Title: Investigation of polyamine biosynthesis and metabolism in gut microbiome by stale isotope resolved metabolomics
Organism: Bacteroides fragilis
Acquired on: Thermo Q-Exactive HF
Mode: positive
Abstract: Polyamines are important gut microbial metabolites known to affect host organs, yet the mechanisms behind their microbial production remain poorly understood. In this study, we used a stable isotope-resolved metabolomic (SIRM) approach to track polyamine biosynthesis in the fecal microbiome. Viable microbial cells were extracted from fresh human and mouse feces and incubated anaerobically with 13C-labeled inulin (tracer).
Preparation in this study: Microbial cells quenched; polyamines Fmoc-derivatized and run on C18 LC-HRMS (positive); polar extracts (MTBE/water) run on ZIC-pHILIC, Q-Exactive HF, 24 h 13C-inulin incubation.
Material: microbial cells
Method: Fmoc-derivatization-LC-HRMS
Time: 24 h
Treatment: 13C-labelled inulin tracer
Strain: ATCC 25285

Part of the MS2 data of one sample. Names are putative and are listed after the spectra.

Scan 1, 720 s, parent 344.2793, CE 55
203.9886 (204)
179.0858 (233)
97.1018 (254) = C7H13+
95.0862 (313) = C7H11+
83.0863 (253) = C6H11+
81.0706 (272) = C6H9+
76.0400 (999) = C2H6NO2+
69.0707 (495) = C5H9+
67.0551 (197) = C5H7+
55.0551 (336) = C4H7+
Scan 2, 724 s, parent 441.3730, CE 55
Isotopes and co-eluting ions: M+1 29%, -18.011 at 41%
159.1170 (308) = C12H15+
133.1015 (382) = C10H13+
121.1015 (405) = C9H13+
119.0859 (426) = C9H11+
109.1016 (435) = C8H13+
107.0860 (606) = C8H11+
105.0703 (338) = C8H9+
95.0861 (999) = C7H11+
93.0704 (343) = C7H9+
81.0706 (482) = C6H9+
Scan 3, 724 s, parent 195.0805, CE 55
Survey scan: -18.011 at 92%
195.0807 (289) = precursor
180.0574 (49)
177.0703 (227) = C14H9+ (loss of H2O)
176.0624 (83)
168.0890 (75)
167.0858 (999) = C13H11+ (loss of CO)
166.0790 (105) = C13H10+•
165.0702 (262) = C13H9+ (loss of CH2O)
152.0622 (218) = C12H8+•
135.0444 (150)
Scan 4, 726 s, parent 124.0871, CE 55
124.0872 (999) = precursor
107.0608 (104) = C6H7N2+ (loss of NH3)
97.0765 (83) = C5H9N2+ (loss of HCN)
95.0498 (53)
83.0612 (171) = C4H7N2+ (loss of C2H3N)
81.0705 (67)
81.0455 (133) = C4H5N2+ (loss of C2H5N)
80.0501 (57) = C5H6N+ (loss of CH4N2)
56.0504 (47) = C3H6N+ (loss of C3H4N2)
54.0346 (61) = C3H4N+ (loss of C3H6N2)
Scan 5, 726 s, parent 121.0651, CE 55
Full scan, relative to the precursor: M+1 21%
121.0652 (773) = precursor
105.0452 (184)
103.0547 (999) = C8H7+ (loss of H2O)
95.0610 (88)
95.0497 (557) = C6H7O+ (loss of C2H2)
93.0705 (431) = C7H9+ (loss of CO)
91.0548 (465) = C7H7+ (loss of CH2O)
82.0531 (85)
81.0454 (214)
53.0395 (112) = C4H5+ (loss of C4H4O)
Scan 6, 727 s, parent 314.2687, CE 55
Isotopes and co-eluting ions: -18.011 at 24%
268.2641 (343) = C17H34NO+ (loss of CH2O2)
240.2686 (300)
95.0862 (283) = C7H11+
86.0607 (999) = C4H8NO+
81.0706 (347) = C6H9+
71.0863 (224) = C5H11+
69.0706 (329) = C5H9+
67.0551 (236) = C5H7+
57.0708 (366) = C4H9+
55.0551 (261) = C4H7+
Scan 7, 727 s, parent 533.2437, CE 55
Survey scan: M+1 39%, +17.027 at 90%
180.0891 (75)
179.0858 (999) = C14H11+
178.0779 (408) = C14H10+•
115.0870 (11)
98.0606 (44) = C5H8NO+
72.0816 (103) = C4H10N+
55.0551 (15)
Scan 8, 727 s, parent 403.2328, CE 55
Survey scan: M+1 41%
376.4101 (181)
304.8841 (276)
304.8630 (496)
202.0883 (321)
202.0768 (815)
179.0859 (189) = C14H11+
139.0027 (408)
129.0186 (999) = C5H5O4+
111.0081 (178) = C5H3O3+
68.9980 (171) = C3HO2+
Scan 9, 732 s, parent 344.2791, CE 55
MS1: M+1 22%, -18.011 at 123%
179.0854 (320)
178.0778 (230)
121.1016 (287) = C9H13+
95.0860 (251) = C7H11+
83.0861 (282) = C6H11+
81.0705 (311) = C6H9+
76.0401 (999) = C2H6NO2+
69.0706 (536) = C5H9+
67.0550 (305) = C5H7+
55.0550 (368) = C4H7+
Scan 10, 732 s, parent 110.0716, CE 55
110.0717 (999) = precursor
83.0610 (92) = C4H7N2+ (loss of HCN)
79.0308 (29)
70.0659 (122) = C4H8N+ (loss of CN2)
69.0454 (123) = C3H5N2+ (loss of C2H3N)
68.9979 (95)
68.0502 (133) = C4H6N+ (loss of CH2N2)
67.0550 (102)
67.0404 (28)
55.0550 (39) = C4H7+ (loss of CHN3)
Scan 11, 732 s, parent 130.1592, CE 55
130.1593 (681) = precursor
128.0493 (45)
112.0759 (89)
103.0546 (99)
88.1127 (999) = C5H14N+ (loss of C3H6)
88.0763 (57)
86.0970 (139) = C5H12N+ (loss of C3H8)
72.0815 (46) = C4H10N+ (loss of C4H10)
70.0740 (168)
69.0706 (512) = C5H9+ (loss of C3H11N)
Scan 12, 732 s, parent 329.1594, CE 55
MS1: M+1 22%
268.2638 (170)
240.2682 (59)
187.1118 (81) = C13H15O+
157.0134 (102) = C6H5O5+
139.0027 (351)
129.0185 (999) = C5H5O4+
111.0080 (249) = C5H3O3+
86.0607 (162)
68.9979 (281) = C3HO2+
57.0707 (121) = C4H9+

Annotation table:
1 (344.2793): Ion formula C19H38NO4+; adduct and structure open.
2 (441.3730): Ion formula C30H49O2+; adduct and structure open. Likely class: Prenol lipids.
Chance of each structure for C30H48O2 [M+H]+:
allobetulone, CC1(C)CCC23CCC4(C)C(CCC5C6(C)CCC(=O)C(C)(C)C6CCC54C)C2C1OC3 (0.08)
Betulinaldehyde, C=C(C)C1CCC2(C=O)CCC3(C)C(CCC4C5(C)CCC(O)C(C)(C)C5CCC43C)C12 (0.04)
CC1(C)CCC23CCC4(C)C(CCC5C6(C)C(=O)CCC(C)(C)C6CCC54C)C2C1OC3 (0.04)
C=C(C=O)C1CCC2(C)CCC3(C)C(CCC4C5(C)CCC(O)C(C)(C)C5CCC43C)C12 (0.03)
something else (0.81)
3 (195.0805): Ion formula C14H11O+; adduct and structure open.
4 (124.0871): Ion formula C6H10N3+; adduct and structure open.
5 (121.0651): Ion formula C8H9O+; adduct and structure open. May be an in-source fragment.
6 (314.2687): Ion formula C18H36NO3+; adduct and structure open.
7 (533.2437): Ion C34H33N2O4+, likely [M+H]+ of C34H32N2O4; structure open.
Chance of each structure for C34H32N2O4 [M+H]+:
O=C(NCCCCNC(=O)OCC1c2ccccc2-c2ccccc21)OCC1c2ccccc2-c2ccccc21 (in silico) (0.23)
something else (0.77)
8 (403.2328): Ion formula C20H35O8+; adduct and structure open. Likely class: Carboxylic acids and derivatives.
9 (344.2791): Ion formula C19H38NO4+; adduct and structure open. Likely class: Carboxylic acids and derivatives.
10 (110.0716): Ion formula C5H8N3+; adduct and structure open.
11 (130.1592): Ion formula C8H20N+; adduct and structure open.
12 (329.1594): Ion formula C16H25O7+; adduct and structure open. Likely class: Carboxylic acids and derivatives.
Chance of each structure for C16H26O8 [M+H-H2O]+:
CCCCCCCCOC(=O)CC(O)(CC(=O)OC(C)=O)C(=O)O (0.10)
CCCCOC(=O)CC(O)(CC(=O)OCCCC)C(=O)OC(C)=O (0.09)
CCCCOC(=O)CC(O)(CC(=O)OC(C)=O)C(=O)OCCCC (0.09)
3-acetyloxycarbonyl-3-hydroxy-5-octoxy-5-oxopentanoic acid, CCCCCCCCOC(=O)CC(O)(CC(=O)O)C(=O)OC(C)=O (0.05)
CCCCC(CC)COC(=O)CC(O)(CC(=O)OC(C)=O)C(=O)O (0.05)
something else (0.62)
